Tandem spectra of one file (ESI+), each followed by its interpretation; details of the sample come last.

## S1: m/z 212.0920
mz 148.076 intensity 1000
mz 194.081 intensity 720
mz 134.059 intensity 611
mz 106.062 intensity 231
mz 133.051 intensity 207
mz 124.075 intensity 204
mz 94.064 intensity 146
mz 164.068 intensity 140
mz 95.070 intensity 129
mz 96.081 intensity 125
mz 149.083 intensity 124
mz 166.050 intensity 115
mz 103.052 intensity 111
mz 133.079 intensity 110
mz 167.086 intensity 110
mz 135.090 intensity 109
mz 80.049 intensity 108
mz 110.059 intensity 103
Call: Likely formula C10H13NO4 ([M+H]+, ion C10H14NO4+). tR 72 s.
Peaks: m/z 80.049 C5H6N+ loss of C5H8O4 | m/z 96.081 C6H10N+ loss of C4H4O4 | m/z 110.059 C6H8NO+ loss of C4H6O3 | m/z 124.075 C7H10NO+ loss of C3H4O3 | m/z 133.051 C5H9O4+ loss of C5H5N | m/z 148.076 C9H10NO+ loss of CH2O2 + H2O | m/z 149.083 C9H11NO+• | m/z 166.050 C8H8NO3+ loss of C2H6O | m/z 194.081 C10H12NO3+ loss of H2O
Ranked candidates for C10H13NO4 [M+H]+: Cc1ncc(CCC(=O)O)c(CO)c1O (0.42) | Cc1ncc(CO)c(CCC(=O)O)c1O (0.08) | [4,5-bis(hydroxymethyl)-2-methyl-3-pyridinyl] acetate, CC(=O)Oc1c(C)ncc(CO)c1CO (0.04) | not listed (0.46)

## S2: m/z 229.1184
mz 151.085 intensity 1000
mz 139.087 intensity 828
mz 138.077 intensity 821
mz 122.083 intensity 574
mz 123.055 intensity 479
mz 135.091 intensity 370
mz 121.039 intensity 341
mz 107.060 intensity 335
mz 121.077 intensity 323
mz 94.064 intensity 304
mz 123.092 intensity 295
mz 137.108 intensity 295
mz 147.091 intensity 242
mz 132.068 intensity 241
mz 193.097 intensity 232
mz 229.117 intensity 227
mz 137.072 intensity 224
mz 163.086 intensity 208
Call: Likely formula C10H16N2O4 ([M+H]+, ion C10H17N2O4+). Class: Diazines. tR 101 s.
Peaks: m/z 94.064 C6H8N+ loss of C4H9NO4 | m/z 107.060 C6H7N2+ loss of C4H10O4 | m/z 121.039 C6H5N2O+ loss of C4H12O3 | m/z 121.077 C7H9N2+ loss of C3H8O4 | m/z 122.083 C7H10N2+• | m/z 123.055 C6H7N2O+ loss of C4H10O3 | m/z 123.092 C7H11N2+ loss of C3H6O4 | m/z 132.068 C8H8N2+• | m/z 137.072 C7H9N2O+ loss of C3H8O3 | m/z 137.108 C8H13N2+ loss of C2H4O4 | m/z 138.077 C7H10N2O+• | m/z 139.087 C7H11N2O+ loss of C3H6O3 | m/z 151.085 C8H11N2O+ loss of C2H6O3 | m/z 163.086 C9H11N2O+ loss of CH6O3 | m/z 193.097 C10H13N2O2+ loss of 2 H2O | m/z 229.117 C10H17N2O4+ (precursor)
Ranked candidates for C10H16N2O4 [M+H]+: 1-(5-ethylpyrazin-2-yl)butane-1,2,3,4-tetrol, CCc1cnc(C(O)C(O)C(O)CO)cn1 (0.18) | 1-(6-ethylpyrazin-2-yl)butane-1,2,3,4-tetrol, CCc1cncc(C(O)C(O)C(O)CO)n1 (0.14) | 1-(5,6-dimethylpyrazin-2-yl)butane-1,2,3,4-tetrol, Cc1ncc(C(O)C(O)C(O)CO)nc1C (0.04) | not listed (0.64)

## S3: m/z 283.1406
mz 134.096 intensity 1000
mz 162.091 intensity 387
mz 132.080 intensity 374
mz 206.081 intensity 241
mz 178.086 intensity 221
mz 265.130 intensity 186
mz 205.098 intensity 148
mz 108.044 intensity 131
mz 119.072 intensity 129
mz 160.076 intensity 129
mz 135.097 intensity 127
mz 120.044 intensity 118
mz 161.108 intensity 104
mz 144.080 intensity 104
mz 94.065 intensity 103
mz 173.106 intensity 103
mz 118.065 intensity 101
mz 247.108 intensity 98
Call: Likely formula C12H18N4O4 ([M+H]+, ion C12H19N4O4+). Class: Carboxylic acids and derivatives. tR 77 s.
Peaks: m/z 94.065 C6H8N+ loss of C6H11N3O4 | m/z 108.044 C6H6NO+ loss of C6H13N3O3 | m/z 118.065 C8H8N+ loss of C4H11N3O4 | m/z 119.072 C8H9N+• | m/z 120.044 C7H6NO+ loss of C5H13N3O3 | m/z 132.080 C9H10N+ loss of C3H9N3O4 | m/z 134.096 C9H12N+ loss of C3H7N3O4 | m/z 144.080 C10H10N+ loss of C2H9N3O4 | m/z 160.076 C10H10NO+ loss of C2H9N3O3 | m/z 161.108 C10H13N2+ loss of C2H6N2O4 | m/z 162.091 C10H12NO+ loss of C2H7N3O3 | m/z 173.106 C11H13N2+ loss of CH6N2O4 | m/z 178.086 C10H12NO2+ loss of C2H7N3O2 | m/z 205.098 C11H13N2O2+ loss of CH6N2O2 | m/z 206.081 C11H12NO3+ loss of CH7N3O | m/z 265.130 C12H17N4O3+ loss of H2O

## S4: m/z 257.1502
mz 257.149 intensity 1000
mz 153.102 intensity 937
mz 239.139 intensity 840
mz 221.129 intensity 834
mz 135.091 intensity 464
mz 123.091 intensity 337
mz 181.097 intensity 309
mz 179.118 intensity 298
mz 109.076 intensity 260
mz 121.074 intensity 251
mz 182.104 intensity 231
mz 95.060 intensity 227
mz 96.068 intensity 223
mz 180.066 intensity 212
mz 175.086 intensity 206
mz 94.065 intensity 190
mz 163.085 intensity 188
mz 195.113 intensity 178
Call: Tentative composition C12H21N2O4+. tR 59 s.
Peaks: m/z 94.065 C6H8N+ loss of C6H13NO4 | m/z 95.060 C5H7N2+ loss of C7H14O4 | m/z 109.076 C6H9N2+ loss of C6H12O4 | m/z 123.091 C7H11N2+ loss of C5H10O4 | m/z 153.102 C8H13N2O+ loss of C4H8O3 | m/z 175.086 C10H11N2O+ loss of C2H10O3 | m/z 179.118 C10H15N2O+ loss of C2H6O3 | m/z 180.066 C9H10NO3+ loss of C3H11NO | m/z 181.097 C9H13N2O2+ loss of C3H8O2 | m/z 182.104 C9H14N2O2+• | m/z 195.113 C10H15N2O2+ loss of C2H6O2 | m/z 221.129 C12H17N2O2+ loss of 2 H2O | m/z 239.139 C12H19N2O3+ loss of H2O | m/z 257.149 C12H21N2O4+ (precursor)
Ranked candidates for C12H20N2O4 [M+H]+: 4-[5-(3,4-dihydroxybutyl)pyrazin-2-yl]butane-1,2-diol, OCC(O)CCc1cnc(CCC(O)CO)cn1 (0.12) | not listed (0.88)

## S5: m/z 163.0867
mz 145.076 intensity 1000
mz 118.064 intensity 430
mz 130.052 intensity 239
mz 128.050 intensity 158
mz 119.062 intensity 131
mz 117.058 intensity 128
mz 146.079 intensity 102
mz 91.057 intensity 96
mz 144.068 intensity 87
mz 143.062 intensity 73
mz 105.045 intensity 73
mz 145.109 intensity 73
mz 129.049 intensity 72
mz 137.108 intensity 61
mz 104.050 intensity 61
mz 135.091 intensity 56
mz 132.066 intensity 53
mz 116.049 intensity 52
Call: Composition C9H11N2O+; not identified further. tR 82 s.
Peaks: m/z 104.050 C7H6N+ loss of C2H5NO | m/z 105.045 C6H5N2+ loss of C3H6O | m/z 116.049 C8H6N+ loss of CH5NO | m/z 117.058 C8H7N+• | m/z 118.064 C8H8N+ loss of CH3NO | m/z 128.050 C9H6N+ loss of H2O + NH3 | m/z 130.052 C8H6N2+• | m/z 145.076 C9H9N2+ loss of H2O

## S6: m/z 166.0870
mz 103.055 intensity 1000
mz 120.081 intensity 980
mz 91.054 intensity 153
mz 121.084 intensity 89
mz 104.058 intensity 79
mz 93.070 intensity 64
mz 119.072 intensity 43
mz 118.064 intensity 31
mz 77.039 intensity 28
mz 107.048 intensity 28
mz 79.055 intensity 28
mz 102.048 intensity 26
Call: C9H11NO2, seen as [M+H]+. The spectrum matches Phenylalanine, NC(Cc1ccccc1)C(=O)O (MSI level 2). Regioisomers cannot be ruled out by MS2. tR 69 s.
Peaks: m/z 79.055 C6H7+ loss of C3H5NO2 | m/z 91.054 C7H7+ benzyl/tropylium | m/z 93.070 C7H9+ loss of C2H3NO2 | m/z 103.055 C8H7+ loss of CH5NO2 | m/z 120.081 C8H10N+ phenylalanine immonium

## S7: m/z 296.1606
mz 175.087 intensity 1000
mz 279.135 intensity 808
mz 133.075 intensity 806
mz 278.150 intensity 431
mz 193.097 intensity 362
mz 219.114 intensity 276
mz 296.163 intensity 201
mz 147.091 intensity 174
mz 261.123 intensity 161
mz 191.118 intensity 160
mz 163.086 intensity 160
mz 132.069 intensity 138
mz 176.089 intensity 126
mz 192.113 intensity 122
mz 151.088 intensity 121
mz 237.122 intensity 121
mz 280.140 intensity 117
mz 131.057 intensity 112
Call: Likely formula C14H21N3O4 ([M+H]+, ion C14H22N3O4+). tR 101 s.
Peaks: m/z 132.069 C8H8N2+• | m/z 133.075 C8H9N2+ loss of C6H13NO4 | m/z 151.088 C8H11N2O+ loss of C6H11NO3 | m/z 163.086 C9H11N2O+ loss of C5H11NO3 | m/z 175.087 C10H11N2O+ loss of C4H11NO3 | m/z 191.118 C11H15N2O+ loss of C3H7NO3 | m/z 192.113 C10H14N3O+ loss of C4H8O3 | m/z 193.097 C10H13N2O2+ loss of C4H9NO2 | m/z 219.114 C12H15N2O2+ loss of C2H7NO2 | m/z 237.122 C12H17N2O3+ loss of C2H5NO | m/z 261.123 C14H17N2O3+ loss of H2O + NH3 | m/z 278.150 C14H20N3O3+ loss of H2O | m/z 279.135 C14H19N2O4+ loss of NH3 | m/z 296.163 C14H22N3O4+ (precursor)

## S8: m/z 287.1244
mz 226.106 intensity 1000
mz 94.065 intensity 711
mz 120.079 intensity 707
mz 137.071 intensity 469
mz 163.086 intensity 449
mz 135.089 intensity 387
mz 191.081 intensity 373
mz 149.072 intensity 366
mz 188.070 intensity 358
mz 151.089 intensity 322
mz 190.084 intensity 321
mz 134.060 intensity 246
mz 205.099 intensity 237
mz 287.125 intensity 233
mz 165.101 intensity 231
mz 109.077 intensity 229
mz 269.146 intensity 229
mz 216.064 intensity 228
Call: Likely formula C12H18N2O6 ([M+H]+, ion C12H19N2O6+). tR 66 s.
Peaks: m/z 94.065 C6H8N+ loss of C6H11NO6 | m/z 109.077 C6H9N2+ loss of C6H10O6 | m/z 134.060 C8H8NO+ loss of C4H11NO5 | m/z 137.071 C7H9N2O+ loss of C5H10O5 | m/z 163.086 C9H11N2O+ loss of C3H8O5 | m/z 165.101 C9H13N2O+ loss of C3H6O5 | m/z 188.070 C11H10NO2+ loss of CH9NO4 | m/z 191.081 C10H11N2O2+ loss of C2H8O4 | m/z 216.064 C12H10NO3+ loss of H9NO3 | m/z 226.106 C11H16NO4+ loss of CH3NO2 | m/z 287.125 C12H19N2O6+ (precursor)

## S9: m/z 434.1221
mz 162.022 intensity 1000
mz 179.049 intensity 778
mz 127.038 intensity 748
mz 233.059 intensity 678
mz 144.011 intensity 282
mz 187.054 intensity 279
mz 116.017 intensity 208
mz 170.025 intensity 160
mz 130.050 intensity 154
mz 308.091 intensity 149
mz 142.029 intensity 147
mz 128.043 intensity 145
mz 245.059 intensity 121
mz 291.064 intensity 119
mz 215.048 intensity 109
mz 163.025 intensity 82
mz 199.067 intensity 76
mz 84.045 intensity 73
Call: Likely formula C16H23N3O9S ([M+H]+, ion C16H24N3O9S+). Class: Carboxylic acids and derivatives. tR 136 s.
Peaks: m/z 84.045 C4H6NO+ | m/z 116.017 C4H6NOS+ | m/z 127.038 C6H7O3+ | m/z 130.050 C5H8NO3+ | m/z 144.011 C5H6NO2S+ | m/z 162.022 C5H8NO3S+ | m/z 291.064 C10H15N2O6S+ loss of C6H9NO3 | m/z 308.091 C10H18N3O6S+ loss of C6H6O3

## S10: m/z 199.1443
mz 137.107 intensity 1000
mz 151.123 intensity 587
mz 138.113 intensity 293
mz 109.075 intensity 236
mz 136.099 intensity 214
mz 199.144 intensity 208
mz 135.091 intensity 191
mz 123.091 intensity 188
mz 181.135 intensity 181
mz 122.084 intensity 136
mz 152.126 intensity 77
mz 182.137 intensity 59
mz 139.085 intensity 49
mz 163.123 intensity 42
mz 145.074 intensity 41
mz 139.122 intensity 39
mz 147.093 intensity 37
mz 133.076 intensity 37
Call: Composition C10H19N2O2+; not identified further. tR 86 s.
Peaks: m/z 109.075 C6H9N2+ loss of C4H10O2 | m/z 122.084 C7H10N2+• | m/z 123.091 C7H11N2+ loss of C3H8O2 | m/z 136.099 C8H12N2+• | m/z 137.107 C8H13N2+ loss of C2H6O2 | m/z 139.085 C7H11N2O+ loss of C3H8O | m/z 151.123 C9H15N2+ loss of CH4O2 | m/z 163.123 C10H15N2+ loss of 2 H2O | m/z 181.135 C10H17N2O+ loss of H2O | m/z 199.144 C10H19N2O2+ (precursor)

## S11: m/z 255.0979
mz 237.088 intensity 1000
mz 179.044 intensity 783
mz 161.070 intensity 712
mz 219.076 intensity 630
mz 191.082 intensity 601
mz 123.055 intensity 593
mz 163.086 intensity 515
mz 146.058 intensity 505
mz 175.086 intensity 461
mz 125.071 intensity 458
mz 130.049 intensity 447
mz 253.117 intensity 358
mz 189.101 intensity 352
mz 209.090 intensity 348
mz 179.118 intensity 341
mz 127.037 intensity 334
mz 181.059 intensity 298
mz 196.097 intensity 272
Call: Tentative composition C11H15N2O5+. tR 118 s.
Peaks: m/z 123.055 C6H7N2O+ loss of C5H8O4 | m/z 125.071 C6H9N2O+ loss of C5H6O4 | m/z 130.049 C5H8NO3+ loss of C6H7NO2 | m/z 161.070 C9H9N2O+ loss of C2H6O4 | m/z 163.086 C9H11N2O+ loss of C2H4O4 | m/z 175.086 C10H11N2O+ loss of CH4O4 | m/z 179.044 C8H7N2O3+ loss of C3H8O2 | m/z 181.059 C8H9N2O3+ loss of C3H6O2 | m/z 191.082 C10H11N2O2+ loss of CH2O2 + H2O | m/z 196.097 C10H14NO3+ loss of CHNO2 | m/z 209.090 C10H13N2O3+ loss of CH2O2 | m/z 219.076 C11H11N2O3+ loss of 2 H2O | m/z 237.088 C11H13N2O4+ loss of H2O

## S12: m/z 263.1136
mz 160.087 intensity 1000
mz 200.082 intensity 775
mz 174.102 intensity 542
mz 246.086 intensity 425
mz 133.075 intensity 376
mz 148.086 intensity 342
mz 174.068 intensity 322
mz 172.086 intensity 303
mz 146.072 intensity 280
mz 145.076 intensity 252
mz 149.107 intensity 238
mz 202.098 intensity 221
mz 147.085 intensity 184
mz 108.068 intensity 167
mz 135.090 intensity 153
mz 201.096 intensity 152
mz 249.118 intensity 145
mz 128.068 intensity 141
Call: Tentative composition C12H15N4O3+. tR 85 s.
Peaks: m/z 108.068 C6H8N2+• | m/z 133.075 C8H9N2+ loss of C4H6N2O3 | m/z 145.076 C9H9N2+ loss of C3H6N2O3 | m/z 146.072 C8H8N3+ loss of C4H7NO3 | m/z 148.086 C8H10N3+ loss of C4H5NO3 | m/z 149.107 C9H13N2+ loss of C3H2N2O3 | m/z 160.087 C9H10N3+ loss of C3H5NO3 | m/z 172.086 C10H10N3+ loss of C2H5NO3 | m/z 174.102 C10H12N3+ loss of C2H3NO3 | m/z 200.082 C11H10N3O+ loss of CH5NO2 | m/z 202.098 C11H12N3O+ loss of CH3NO2 | m/z 246.086 C12H12N3O3+ loss of NH3

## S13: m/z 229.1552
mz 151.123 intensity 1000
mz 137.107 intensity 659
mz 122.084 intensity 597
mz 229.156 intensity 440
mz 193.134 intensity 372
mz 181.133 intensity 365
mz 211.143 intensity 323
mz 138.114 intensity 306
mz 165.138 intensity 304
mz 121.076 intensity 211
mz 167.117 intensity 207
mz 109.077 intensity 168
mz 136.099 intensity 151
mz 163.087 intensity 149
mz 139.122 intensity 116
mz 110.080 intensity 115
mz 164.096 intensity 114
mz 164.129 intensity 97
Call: Likely formula C11H20N2O3 ([M+H]+, ion C11H21N2O3+). tR 61 s.
Peaks: m/z 109.077 C6H9N2+ loss of C5H12O3 | m/z 121.076 C7H9N2+ loss of C4H12O3 | m/z 122.084 C7H10N2+• | m/z 136.099 C8H12N2+• | m/z 137.107 C8H13N2+ loss of C3H8O3 | m/z 139.122 C8H15N2+ loss of C3H6O3 | m/z 151.123 C9H15N2+ loss of C2H6O3 | m/z 163.087 C9H11N2O+ loss of C2H10O2 | m/z 165.138 C10H17N2+ loss of CH2O2 + H2O | m/z 167.117 C9H15N2O+ loss of C2H6O2 | m/z 181.133 C10H17N2O+ loss of CH4O2 | m/z 193.134 C11H17N2O+ loss of 2 H2O | m/z 211.143 C11H19N2O2+ loss of H2O | m/z 229.156 C11H21N2O3+ (precursor)

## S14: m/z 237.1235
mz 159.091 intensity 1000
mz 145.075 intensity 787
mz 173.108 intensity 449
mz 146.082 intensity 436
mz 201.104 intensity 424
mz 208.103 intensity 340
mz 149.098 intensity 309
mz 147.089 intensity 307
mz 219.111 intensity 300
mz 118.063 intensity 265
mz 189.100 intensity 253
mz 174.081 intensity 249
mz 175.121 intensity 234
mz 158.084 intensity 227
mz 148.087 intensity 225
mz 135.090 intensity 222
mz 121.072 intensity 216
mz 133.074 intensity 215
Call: Tentative composition C12H17N2O3+. tR 114 s.
Peaks: m/z 145.075 C9H9N2+ loss of C3H8O3 | m/z 146.082 C6H12NO3+ loss of C6H5N | m/z 148.087 C10H12O+• | m/z 158.084 C10H10N2+• | m/z 159.091 C10H11N2+ loss of C2H6O3 | m/z 173.108 C11H13N2+ loss of CH2O2 + H2O | m/z 219.111 C12H15N2O2+ loss of H2O

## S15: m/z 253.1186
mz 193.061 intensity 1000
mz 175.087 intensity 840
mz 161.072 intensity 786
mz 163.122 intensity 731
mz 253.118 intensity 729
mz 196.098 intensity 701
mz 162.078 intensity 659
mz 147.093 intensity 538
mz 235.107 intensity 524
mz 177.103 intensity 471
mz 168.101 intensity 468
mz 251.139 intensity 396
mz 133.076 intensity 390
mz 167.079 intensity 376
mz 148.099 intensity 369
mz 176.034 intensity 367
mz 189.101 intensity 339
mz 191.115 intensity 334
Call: Tentative composition C12H17N2O4+. tR 98 s.
Peaks: m/z 133.076 C8H9N2+ loss of C4H8O4 | m/z 148.099 C9H12N2+• | m/z 161.072 C9H9N2O+ loss of C3H8O3 | m/z 162.078 C9H10N2O+• | m/z 163.122 C10H15N2+ loss of C2H2O4 | m/z 168.101 C9H14NO2+ loss of C3H3NO2 | m/z 175.087 C10H11N2O+ loss of C2H6O3 | m/z 176.034 C9H6NO3+ loss of C3H11NO | m/z 177.103 C10H13N2O+ loss of C2H4O3 | m/z 189.101 C11H13N2O+ loss of CH2O2 + H2O | m/z 193.061 C9H9N2O3+ loss of C3H8O | m/z 235.107 C12H15N2O3+ loss of H2O | m/z 253.118 C12H17N2O4+ (precursor)

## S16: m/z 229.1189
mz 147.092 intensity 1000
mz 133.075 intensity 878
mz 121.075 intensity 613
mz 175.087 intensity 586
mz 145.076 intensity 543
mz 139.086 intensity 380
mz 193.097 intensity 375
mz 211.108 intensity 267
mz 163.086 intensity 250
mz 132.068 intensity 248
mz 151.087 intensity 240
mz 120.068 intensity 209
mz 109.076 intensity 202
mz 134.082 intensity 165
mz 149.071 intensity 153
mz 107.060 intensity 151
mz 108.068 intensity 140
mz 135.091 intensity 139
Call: Likely formula C10H16N2O4 ([M+H]+, ion C10H17N2O4+). Class: Diazines. tR 66 s.
Peaks: m/z 107.060 C6H7N2+ loss of C4H10O4 | m/z 108.068 C6H8N2+• | m/z 109.076 C6H9N2+ loss of C4H8O4 | m/z 120.068 C7H8N2+• | m/z 121.075 C7H9N2+ loss of C3H8O4 | m/z 132.068 C8H8N2+• | m/z 133.075 C8H9N2+ loss of C2H8O4 | m/z 134.082 C5H12NO3+ loss of C5H5NO | m/z 139.086 C7H11N2O+ loss of C3H6O3 | m/z 145.076 C9H9N2+ loss of CH8O4 | m/z 149.071 C8H9N2O+ loss of C2H8O3 | m/z 151.087 C8H11N2O+ loss of C2H6O3 | m/z 163.086 C9H11N2O+ loss of CH6O3 | m/z 175.087 C10H11N2O+ loss of 3 H2O | m/z 193.097 C10H13N2O2+ loss of 2 H2O | m/z 211.108 C10H15N2O3+ loss of H2O

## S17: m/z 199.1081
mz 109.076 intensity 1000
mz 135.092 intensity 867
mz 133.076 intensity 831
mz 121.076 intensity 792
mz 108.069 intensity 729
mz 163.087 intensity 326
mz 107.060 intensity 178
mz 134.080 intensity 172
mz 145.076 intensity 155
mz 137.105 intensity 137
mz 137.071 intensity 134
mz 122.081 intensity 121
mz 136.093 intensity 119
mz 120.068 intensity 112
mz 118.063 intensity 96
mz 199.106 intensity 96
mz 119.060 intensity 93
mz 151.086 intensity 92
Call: Composition C9H15N2O3+; not identified further. Class: Diazines. tR 89 s.
Peaks: m/z 107.060 C6H7N2+ loss of C3H8O3 | m/z 108.069 C6H8N2+• | m/z 109.076 C6H9N2+ loss of C3H6O3 | m/z 119.060 C7H7N2+ loss of C2H8O3 | m/z 120.068 C7H8N2+• | m/z 121.076 C7H9N2+ loss of C2H6O3 | m/z 133.076 C8H9N2+ loss of CH6O3 | m/z 137.071 C7H9N2O+ loss of C2H6O2 | m/z 145.076 C9H9N2+ loss of 3 H2O | m/z 151.086 C8H11N2O+ loss of CH4O2 | m/z 163.087 C9H11N2O+ loss of 2 H2O | m/z 199.106 C9H15N2O3+ (precursor)

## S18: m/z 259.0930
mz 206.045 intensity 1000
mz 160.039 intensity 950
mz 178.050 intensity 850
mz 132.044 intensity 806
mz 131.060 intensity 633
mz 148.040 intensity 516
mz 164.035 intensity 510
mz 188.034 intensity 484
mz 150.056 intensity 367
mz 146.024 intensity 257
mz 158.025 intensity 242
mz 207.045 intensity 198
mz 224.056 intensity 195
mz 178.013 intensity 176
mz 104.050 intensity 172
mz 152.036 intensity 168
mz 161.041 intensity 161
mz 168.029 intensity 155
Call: Composition C10H15N2O6+; not identified further. tR 105 s.
Peaks: m/z 104.050 C7H6N+ loss of C3H9NO6 | m/z 131.060 C8H7N2+ loss of C2H8O6 | m/z 132.044 C8H6NO+ loss of C2H9NO5 | m/z 148.040 C8H6NO2+ loss of C2H9NO4 | m/z 150.056 C8H8NO2+ loss of C2H7NO4 | m/z 160.039 C9H6NO2+ loss of CH9NO4 | m/z 164.035 C8H6NO3+ loss of C2H9NO3 | m/z 168.029 C7H6NO4+ loss of C3H9NO2 | m/z 178.050 C9H8NO3+ loss of CH7NO3 | m/z 188.034 C10H6NO3+ loss of H9NO3 | m/z 206.045 C10H8NO4+ loss of 2 H2O + NH3 | m/z 224.056 C10H10NO5+ loss of H2O + NH3

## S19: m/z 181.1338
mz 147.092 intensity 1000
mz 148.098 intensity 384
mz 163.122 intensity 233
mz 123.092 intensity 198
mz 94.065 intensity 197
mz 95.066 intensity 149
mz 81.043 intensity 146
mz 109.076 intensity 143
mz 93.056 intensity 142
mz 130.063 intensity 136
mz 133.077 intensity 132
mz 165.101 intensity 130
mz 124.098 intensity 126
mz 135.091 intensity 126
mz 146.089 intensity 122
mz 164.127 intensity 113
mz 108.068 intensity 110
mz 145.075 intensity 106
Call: Likely formula C10H16N2O ([M+H]+, ion C10H17N2O+). tR 129 s.
Peaks: m/z 94.065 C6H8N+ loss of C4H9NO | m/z 108.068 C6H8N2+• | m/z 109.076 C6H9N2+ loss of C4H8O | m/z 123.092 C7H11N2+ loss of C3H6O | m/z 133.077 C8H9N2+ loss of C2H8O | m/z 163.122 C10H15N2+ loss of H2O | m/z 165.101 C9H13N2O+ loss of CH4

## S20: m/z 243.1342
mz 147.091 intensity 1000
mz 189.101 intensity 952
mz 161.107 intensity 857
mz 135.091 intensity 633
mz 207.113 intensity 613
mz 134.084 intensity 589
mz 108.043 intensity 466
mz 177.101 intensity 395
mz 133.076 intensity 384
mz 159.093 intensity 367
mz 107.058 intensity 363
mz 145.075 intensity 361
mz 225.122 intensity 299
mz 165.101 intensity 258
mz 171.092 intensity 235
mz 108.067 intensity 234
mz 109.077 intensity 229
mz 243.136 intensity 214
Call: Likely formula C11H18N2O4 ([M+H]+, ion C11H19N2O4+). Class: Diazines. tR 125 s.
Peaks: m/z 108.043 C6H6NO+ loss of C5H13NO3 | m/z 108.067 C6H8N2+• | m/z 109.077 C6H9N2+ loss of C5H10O4 | m/z 133.076 C8H9N2+ loss of C3H10O4 | m/z 134.084 C8H10N2+• | m/z 145.075 C9H9N2+ loss of C2H10O4 | m/z 159.093 C10H11N2+ loss of CH8O4 | m/z 161.107 C10H13N2+ loss of CH6O4 | m/z 165.101 C9H13N2O+ loss of C2H6O3 | m/z 171.092 C11H11N2+ loss of H8O4 | m/z 189.101 C11H13N2O+ loss of 3 H2O | m/z 207.113 C11H15N2O2+ loss of 2 H2O | m/z 225.122 C11H17N2O3+ loss of H2O | m/z 243.136 C11H19N2O4+ (precursor)

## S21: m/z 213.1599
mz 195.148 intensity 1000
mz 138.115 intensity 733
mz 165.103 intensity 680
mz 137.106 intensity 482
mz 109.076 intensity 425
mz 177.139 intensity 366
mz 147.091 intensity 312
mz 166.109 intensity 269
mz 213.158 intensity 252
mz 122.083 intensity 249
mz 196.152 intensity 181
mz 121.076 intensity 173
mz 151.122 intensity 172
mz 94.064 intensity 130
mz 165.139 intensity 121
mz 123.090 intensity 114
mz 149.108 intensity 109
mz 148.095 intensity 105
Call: Composition C11H21N2O2+; not identified further. Class: Azoles. tR 123 s.
Peaks: m/z 94.064 C6H8N+ loss of C5H13NO2 | m/z 109.076 C6H9N2+ loss of C5H12O2 | m/z 122.083 C7H10N2+• | m/z 137.106 C8H13N2+ loss of C3H8O2 | m/z 149.108 C9H13N2+ loss of C2H8O2 | m/z 151.122 C9H15N2+ loss of C2H6O2 | m/z 165.103 C9H13N2O+ loss of C2H8O | m/z 165.139 C10H17N2+ loss of CH4O2 | m/z 166.109 C9H14N2O+• | m/z 177.139 C11H17N2+ loss of 2 H2O | m/z 195.148 C11H19N2O+ loss of H2O | m/z 213.158 C11H21N2O2+ (precursor)

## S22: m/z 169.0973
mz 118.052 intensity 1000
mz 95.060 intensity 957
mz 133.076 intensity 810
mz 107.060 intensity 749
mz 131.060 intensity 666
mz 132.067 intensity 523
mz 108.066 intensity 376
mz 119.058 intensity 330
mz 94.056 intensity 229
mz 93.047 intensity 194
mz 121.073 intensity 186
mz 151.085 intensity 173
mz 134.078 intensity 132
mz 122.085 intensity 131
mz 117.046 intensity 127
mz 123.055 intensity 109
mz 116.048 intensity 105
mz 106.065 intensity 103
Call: Likely formula C8H12N2O2 ([M+H]+, ion C8H13N2O2+). Class: Diazines. tR 101 s.
Peaks: m/z 95.060 C5H7N2+ loss of C3H6O2 | m/z 106.065 C7H8N+ loss of CH5NO2 | m/z 107.060 C6H7N2+ loss of C2H6O2 | m/z 116.048 C8H6N+ loss of 2 H2O + NH3 | m/z 118.052 C7H6N2+• | m/z 123.055 C6H7N2O+ loss of C2H6O | m/z 132.067 C8H8N2+• | m/z 133.076 C8H9N2+ loss of 2 H2O

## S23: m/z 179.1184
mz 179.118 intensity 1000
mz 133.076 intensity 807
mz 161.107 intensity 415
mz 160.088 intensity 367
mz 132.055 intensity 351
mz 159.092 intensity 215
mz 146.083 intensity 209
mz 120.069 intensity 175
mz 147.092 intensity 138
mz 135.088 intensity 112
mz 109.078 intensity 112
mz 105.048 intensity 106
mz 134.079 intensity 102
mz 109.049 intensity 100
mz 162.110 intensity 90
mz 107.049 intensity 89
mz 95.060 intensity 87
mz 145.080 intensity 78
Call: Composition C10H15N2O+; not identified further. tR 68 s.
Peaks: m/z 95.060 C5H7N2+ loss of C5H8O | m/z 107.049 C7H7O+ loss of C3H8N2 | m/z 120.069 C7H8N2+• | m/z 133.076 C8H9N2+ loss of C2H6O | m/z 146.083 C9H10N2+• | m/z 161.107 C10H13N2+ loss of H2O | m/z 179.118 C10H15N2O+ (precursor)

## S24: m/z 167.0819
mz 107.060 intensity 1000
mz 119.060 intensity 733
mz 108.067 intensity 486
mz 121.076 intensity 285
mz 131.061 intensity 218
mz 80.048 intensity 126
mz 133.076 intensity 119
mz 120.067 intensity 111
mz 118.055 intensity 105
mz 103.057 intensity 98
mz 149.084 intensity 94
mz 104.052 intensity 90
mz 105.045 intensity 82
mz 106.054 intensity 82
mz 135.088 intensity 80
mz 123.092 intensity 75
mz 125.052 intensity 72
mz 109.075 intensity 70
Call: Likely formula C8H10N2O2 ([M+H]+, ion C8H11N2O2+). tR 110 s.
Peaks: m/z 80.048 C5H6N+ loss of C3H5NO2 | m/z 105.045 C6H5N2+ loss of C2H6O2 | m/z 107.060 C6H7N2+ loss of C2H4O2 | m/z 108.067 C6H8N2+• | m/z 109.075 C6H9N2+ loss of C2H2O2 | m/z 119.060 C7H7N2+ loss of CH4O2 | m/z 121.076 C7H9N2+ loss of CH2O2 | m/z 123.092 C7H11N2+ loss of CO2 | m/z 131.061 C8H7N2+ loss of 2 H2O
Ranked candidates for C8H10N2O2 [M+H]+: [(7S)-7,8-dihydro-5H-pyrano[3,4-b]pyrazin-7-yl]methanol, OCC1Cc2nccnc2CO1 (0.12) | 5,7,8,9-tetrahydrooxepino[3,4-b]pyrazin-8-ol, OC1COCc2nccnc2C1 (0.12) | not listed (0.76)

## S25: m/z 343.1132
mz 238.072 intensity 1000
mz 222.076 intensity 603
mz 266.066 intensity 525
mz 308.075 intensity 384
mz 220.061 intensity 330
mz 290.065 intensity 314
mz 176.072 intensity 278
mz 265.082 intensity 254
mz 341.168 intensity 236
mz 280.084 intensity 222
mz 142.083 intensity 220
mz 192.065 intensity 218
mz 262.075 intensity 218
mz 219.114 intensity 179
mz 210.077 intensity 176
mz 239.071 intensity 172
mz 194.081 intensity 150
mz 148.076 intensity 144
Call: Composition C14H19N2O8+; not identified further. tR 103 s.
Peaks: m/z 148.076 C9H10NO+ loss of C5H9NO7 | m/z 192.065 C10H10NO3+ loss of C4H9NO5 | m/z 194.081 C10H12NO3+ loss of C4H7NO5 | m/z 210.077 C10H12NO4+ loss of C4H7NO4 | m/z 219.114 C12H15N2O2+ loss of C2H4O6 | m/z 220.061 C11H10NO4+ loss of C3H9NO4 | m/z 222.076 C11H12NO4+ loss of C3H7NO4 | m/z 238.072 C11H12NO5+ loss of C3H7NO3 | m/z 265.082 C12H13N2O5+ loss of C2H6O3 | m/z 266.066 C12H12NO6+ loss of C2H7NO2 | m/z 290.065 C14H12NO6+ loss of 2 H2O + NH3 | m/z 308.075 C14H14NO7+ loss of H2O + NH3

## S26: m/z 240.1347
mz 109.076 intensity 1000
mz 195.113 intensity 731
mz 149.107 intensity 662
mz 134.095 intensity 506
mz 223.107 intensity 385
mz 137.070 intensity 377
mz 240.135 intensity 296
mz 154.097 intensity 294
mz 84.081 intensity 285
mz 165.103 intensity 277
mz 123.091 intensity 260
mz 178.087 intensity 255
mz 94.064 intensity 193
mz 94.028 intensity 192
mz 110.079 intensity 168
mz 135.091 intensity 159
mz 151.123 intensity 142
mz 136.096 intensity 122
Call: Best formula C11H17N3O3 as [M+H]+; not identified further. tR 62 s.
Peaks: m/z 84.081 C5H10N+ loss of C6H8N2O3 | m/z 94.028 C5H4NO+ loss of C6H14N2O2 | m/z 94.064 C6H8N+ loss of C5H10N2O3 | m/z 109.076 C6H9N2+ loss of C5H9NO3 | m/z 123.091 C7H11N2+ loss of C4H7NO3 | m/z 134.095 C9H12N+ loss of C2H6N2O3 | m/z 136.096 C5H14NO3+ loss of C6H4N2 | m/z 137.070 C7H9N2O+ loss of C4H9NO2 | m/z 149.107 C9H13N2+ loss of C2H5NO3 | m/z 151.123 C9H15N2+ loss of C2H3NO3 | m/z 154.097 C7H12N3O+ loss of C4H6O2 | m/z 165.103 C9H13N2O+ loss of C2H5NO2 | m/z 178.087 C10H12NO2+ loss of CH6N2O | m/z 195.113 C10H15N2O2+ loss of CH3NO | m/z 223.107 C11H15N2O3+ loss of NH3 | m/z 240.135 C11H18N3O3+ (precursor)

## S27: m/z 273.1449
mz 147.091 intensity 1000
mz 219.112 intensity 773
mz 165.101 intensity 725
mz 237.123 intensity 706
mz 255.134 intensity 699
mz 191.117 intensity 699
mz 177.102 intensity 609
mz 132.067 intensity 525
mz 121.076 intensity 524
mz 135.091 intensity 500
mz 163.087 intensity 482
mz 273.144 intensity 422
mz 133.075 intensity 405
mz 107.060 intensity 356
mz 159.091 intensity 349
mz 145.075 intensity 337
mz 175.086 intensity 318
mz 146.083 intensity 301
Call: Likely formula C12H20N2O5 ([M+H]+, ion C12H21N2O5+). Class: Diazines. tR 93 s.
Peaks: m/z 107.060 C6H7N2+ loss of C6H14O5 | m/z 121.076 C7H9N2+ loss of C5H12O5 | m/z 132.067 C8H8N2+• | m/z 133.075 C8H9N2+ loss of C4H12O5 | m/z 145.075 C9H9N2+ loss of C3H12O5 | m/z 146.083 C9H10N2+• | m/z 159.091 C10H11N2+ loss of C2H10O5 | m/z 163.087 C9H11N2O+ loss of C3H10O4 | m/z 165.101 C9H13N2O+ loss of C3H8O4 | m/z 175.086 C10H11N2O+ loss of C2H10O4 | m/z 177.102 C10H13N2O+ loss of C2H8O4 | m/z 191.117 C11H15N2O+ loss of CH6O4 | m/z 219.112 C12H15N2O2+ loss of 3 H2O | m/z 237.123 C12H17N2O3+ loss of 2 H2O | m/z 255.134 C12H19N2O4+ loss of H2O | m/z 273.144 C12H21N2O5+ (precursor)
Ranked candidates for C12H20N2O5 [M+H]+: 4-[5-(3,4-dihydroxybutyl)pyrazin-2-yl]butane-1,2,3-triol, OCC(O)CCc1cnc(CC(O)C(O)CO)cn1 (0.18) | not listed (0.82)

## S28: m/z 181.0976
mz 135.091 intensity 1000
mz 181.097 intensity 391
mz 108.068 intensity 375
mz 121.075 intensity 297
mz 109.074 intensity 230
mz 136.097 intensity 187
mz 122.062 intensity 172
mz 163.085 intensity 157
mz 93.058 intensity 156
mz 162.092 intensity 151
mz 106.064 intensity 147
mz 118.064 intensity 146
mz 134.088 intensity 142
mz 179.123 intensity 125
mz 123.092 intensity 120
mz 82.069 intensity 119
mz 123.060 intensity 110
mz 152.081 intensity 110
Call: Composition C9H13N2O2+; not identified further. tR 83 s.
Peaks: m/z 93.058 C6H7N+• | m/z 106.064 C7H8N+ loss of C2H5NO2 | m/z 108.068 C6H8N2+• | m/z 121.075 C7H9N2+ loss of C2H4O2 | m/z 123.092 C7H11N2+ loss of C2H2O2 | m/z 181.097 C9H13N2O2+ (precursor)

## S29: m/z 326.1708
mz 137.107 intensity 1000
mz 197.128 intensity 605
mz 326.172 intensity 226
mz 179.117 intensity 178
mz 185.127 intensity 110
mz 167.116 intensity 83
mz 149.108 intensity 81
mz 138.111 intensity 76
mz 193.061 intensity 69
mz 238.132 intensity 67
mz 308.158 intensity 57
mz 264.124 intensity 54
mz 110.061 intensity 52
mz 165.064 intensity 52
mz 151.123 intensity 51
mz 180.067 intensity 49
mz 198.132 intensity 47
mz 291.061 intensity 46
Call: C15H24N3O5+ fits the precursor and fragments; [M+H]+ of C15H23N3O5. Structure not assigned. tR 76 s.
Peaks: m/z 110.061 C6H8NO+ | m/z 137.107 C8H13N2+ loss of C7H11NO5 | m/z 149.108 C9H13N2+ loss of C6H11NO5 | m/z 151.123 C9H15N2+ loss of C6H9NO5 | m/z 165.064 C8H9N2O2+ loss of C7H15NO3 | m/z 179.117 C10H15N2O+ loss of C5H9NO4 | m/z 185.127 C9H17N2O2+ loss of C6H7NO3 | m/z 193.061 C9H9N2O3+ loss of C6H15NO2 | m/z 197.128 C10H17N2O2+ loss of C5H7NO3 | m/z 264.124 C14H18NO4+ loss of CH6N2O | m/z 308.158 C15H22N3O4+ loss of H2O | m/z 326.172 C15H24N3O5+ (precursor)

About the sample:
Sample origin: Solanum tuberosum
MS platform: maXis Impact
Preparation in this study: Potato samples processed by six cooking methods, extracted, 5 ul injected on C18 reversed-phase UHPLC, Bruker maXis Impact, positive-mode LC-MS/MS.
Run details: strain: Mountain Rose; flesh color: Red; treatment: Chips; material: potato tuber; method: C18 reversed-phase, positive polarity, maXis Impact
Title: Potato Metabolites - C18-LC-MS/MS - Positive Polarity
Keywords: Potato metabolites
Accession: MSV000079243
